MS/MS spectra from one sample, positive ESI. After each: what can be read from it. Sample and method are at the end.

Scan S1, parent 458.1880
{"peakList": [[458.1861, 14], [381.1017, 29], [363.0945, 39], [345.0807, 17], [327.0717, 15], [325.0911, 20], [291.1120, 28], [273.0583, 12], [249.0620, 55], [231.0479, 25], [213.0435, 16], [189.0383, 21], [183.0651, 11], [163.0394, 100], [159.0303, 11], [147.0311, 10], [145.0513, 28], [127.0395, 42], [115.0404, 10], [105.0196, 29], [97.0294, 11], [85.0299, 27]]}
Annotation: Composition C17H32NO13+; not identified further. (p = 0.99). Observed at 1.5 min.
Peak assignments: 97.0294 C5H5O2+ | 105.0196 C3H5O4+ | 115.0404 C5H7O3+ | 127.0395 C6H7O3+ | 159.0303 C6H7O5+ | 163.0394 C9H7O3+ | 183.0651 C9H11O4+ | 213.0435 C12H7NO3+• | 249.0620 C9H13O8+ | 291.1120 C15H17NO5+• | 327.0717 C14H15O9+ | 363.0945 C14H19O11+ | 458.1861 C17H32NO13+ precursor

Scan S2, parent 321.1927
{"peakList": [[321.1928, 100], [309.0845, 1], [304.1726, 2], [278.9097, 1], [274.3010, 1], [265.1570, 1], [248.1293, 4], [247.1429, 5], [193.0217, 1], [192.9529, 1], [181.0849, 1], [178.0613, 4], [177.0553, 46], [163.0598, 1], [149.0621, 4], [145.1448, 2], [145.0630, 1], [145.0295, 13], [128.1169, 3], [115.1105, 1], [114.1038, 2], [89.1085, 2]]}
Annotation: C16H25N4O3+; most likely C16H24N4O3 as [M+H]+. No structure assigned. Likely class: Cinnamic acids and derivatives. (p = 0.94). Observed at 1.6 min.
Peak assignments: 114.1038 C5H12N3+ | 145.0295 C9H5O2+ | 177.0553 C10H9O3+ | 248.1293 C14H18NO3+ | 321.1928 C16H25N4O3+ precursor
Possible structures for C16H24N4O3 [M+H]+ (probability): CN=C(N)NCCCCNC(=O)C=Cc1ccc(O)c(OC)c1 (in silico) 0.20 | not listed 0.80

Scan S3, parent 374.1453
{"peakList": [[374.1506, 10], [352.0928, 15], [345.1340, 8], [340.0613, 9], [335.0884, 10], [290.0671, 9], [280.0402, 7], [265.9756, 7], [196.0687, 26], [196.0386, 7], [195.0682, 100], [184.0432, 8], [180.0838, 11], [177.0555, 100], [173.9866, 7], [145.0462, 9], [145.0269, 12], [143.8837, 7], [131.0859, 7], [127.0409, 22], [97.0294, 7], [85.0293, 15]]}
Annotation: Composition C16H24NO9+; not identified further. (p = 0.99). Observed at 1.7 min.
Peak assignments: 85.0293 C4H5O2+ | 97.0294 C5H5O2+ | 131.0859 C10H11+ | 177.0555 C10H9O3+ | 195.0682 C13H9NO+• | 290.0671 C14H12NO6+ | 374.1506 C16H24NO9+ precursor

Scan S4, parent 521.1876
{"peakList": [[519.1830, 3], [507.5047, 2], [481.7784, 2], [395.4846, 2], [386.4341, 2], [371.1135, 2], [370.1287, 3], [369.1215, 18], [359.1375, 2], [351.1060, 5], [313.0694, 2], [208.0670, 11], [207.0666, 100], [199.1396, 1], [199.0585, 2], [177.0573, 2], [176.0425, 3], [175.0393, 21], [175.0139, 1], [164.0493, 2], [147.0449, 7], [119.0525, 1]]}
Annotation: C22H33O14+; most likely C22H32O14 as [M+H]+. No structure assigned. Likely class: Fatty Acyls. (p = 0.97). Observed at 1.8 min.
Peak assignments: 147.0449 C9H7O2+ | 175.0393 C10H7O3+ | 207.0666 C11H11O4+
Possible structures for C22H32O14 [M+H]+ (probability): COc1cc(C=CC(=O)OCC2OC(OCC(O)C(O)C(O)CO)C(O)C(O)C2O)cc(OC)c1O (in silico) 0.21 | not listed 0.79

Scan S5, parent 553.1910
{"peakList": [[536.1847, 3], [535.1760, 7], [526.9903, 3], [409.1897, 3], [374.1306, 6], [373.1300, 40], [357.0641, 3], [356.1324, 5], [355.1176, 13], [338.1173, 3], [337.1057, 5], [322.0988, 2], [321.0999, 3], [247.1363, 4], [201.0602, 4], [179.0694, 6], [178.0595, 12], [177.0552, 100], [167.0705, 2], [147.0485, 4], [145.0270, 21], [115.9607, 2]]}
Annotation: C26H33O13+; most likely C26H32O13 as [M+H]+. No structure assigned. (p = 0.91). Observed at 2.0 min.
Peak assignments: 177.0552 C10H9O3+ | 373.1300 C20H21O7+

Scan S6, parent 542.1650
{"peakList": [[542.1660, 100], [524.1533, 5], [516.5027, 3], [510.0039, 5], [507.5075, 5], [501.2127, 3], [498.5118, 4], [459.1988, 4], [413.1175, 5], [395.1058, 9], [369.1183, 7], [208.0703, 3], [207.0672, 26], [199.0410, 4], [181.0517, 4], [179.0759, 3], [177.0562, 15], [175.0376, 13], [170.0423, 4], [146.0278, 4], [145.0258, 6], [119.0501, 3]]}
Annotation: C25H29NNaO11+; most likely C25H29NO11 as [M+Na]+. No structure assigned. Likely class: Carboxylic acids and derivatives. Another ion of the same compound would help confirm this. (p = 0.90). Observed at 2.1 min.
Peak assignments: 119.0501 C8H7O+ | 145.0258 C7H6NaO2+ | 170.0423 C5H9NNaO4+ | 175.0376 C8H8NaO3+ | 177.0562 C10H9O3+ | 207.0672 C12H10NNaO+• | 524.1533 C25H27NNaO10+ | 542.1660 C25H29NNaO11+ precursor

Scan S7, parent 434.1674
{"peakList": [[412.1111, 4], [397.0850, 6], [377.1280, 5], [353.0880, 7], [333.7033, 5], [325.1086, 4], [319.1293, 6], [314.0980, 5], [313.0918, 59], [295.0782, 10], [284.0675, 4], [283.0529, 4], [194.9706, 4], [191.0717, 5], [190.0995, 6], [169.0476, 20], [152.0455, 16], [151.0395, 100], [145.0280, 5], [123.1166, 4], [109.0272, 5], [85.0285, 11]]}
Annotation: C18H28NO11+; most likely C18H24O11 as [M+NH4]+. No structure assigned. Likely class: Tannins. (p = 0.93). Observed at 2.3 min.
Peak assignments: 85.0285 C4H5O2+ | 123.1166 C9H15+ | 151.0395 C8H7O3+ | 191.0717 C11H11O3+ | 353.0880 C16H17O9+
Possible structures for C18H24O11 [M+NH4]+ (probability): COc1cc(C(=O)OCC2OC(OC(C)(C)C(=O)O)C(O)C(O)C2O)ccc1O (in silico) 0.21 | not listed 0.79

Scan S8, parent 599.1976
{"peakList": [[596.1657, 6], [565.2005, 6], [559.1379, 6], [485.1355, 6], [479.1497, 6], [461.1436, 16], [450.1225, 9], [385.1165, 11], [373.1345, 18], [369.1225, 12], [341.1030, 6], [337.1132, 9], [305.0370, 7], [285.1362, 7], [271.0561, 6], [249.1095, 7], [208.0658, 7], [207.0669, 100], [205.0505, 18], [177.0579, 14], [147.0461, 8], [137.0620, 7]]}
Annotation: Level 4: C30H24F2N8O4 | [M+H]+. Observed at 2.4 min.
Peak assignments: 137.0620 C5H10FO3+ | 147.0461 C6H8FO3+ | 177.0579 C8H6FN4+ | 208.0658 C5H8F2N5O2+ | 337.1132 C15H15F2N4O3+ | 450.1225 C25H16N5O4+ | 479.1497 C26H19N6O4+ | 485.1355 C29H15F2N6+

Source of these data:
Sample origin: Citrus sinensis
Acquired on: maXis 4G
Preparation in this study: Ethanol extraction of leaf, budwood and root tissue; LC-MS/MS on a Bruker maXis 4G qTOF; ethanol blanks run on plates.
Health: Non-Survivor
Strain: Ruby Red scion
Setting: orchard grove
Disease rating: 1
Extract: ethanol
Material: Budwood
Genotype: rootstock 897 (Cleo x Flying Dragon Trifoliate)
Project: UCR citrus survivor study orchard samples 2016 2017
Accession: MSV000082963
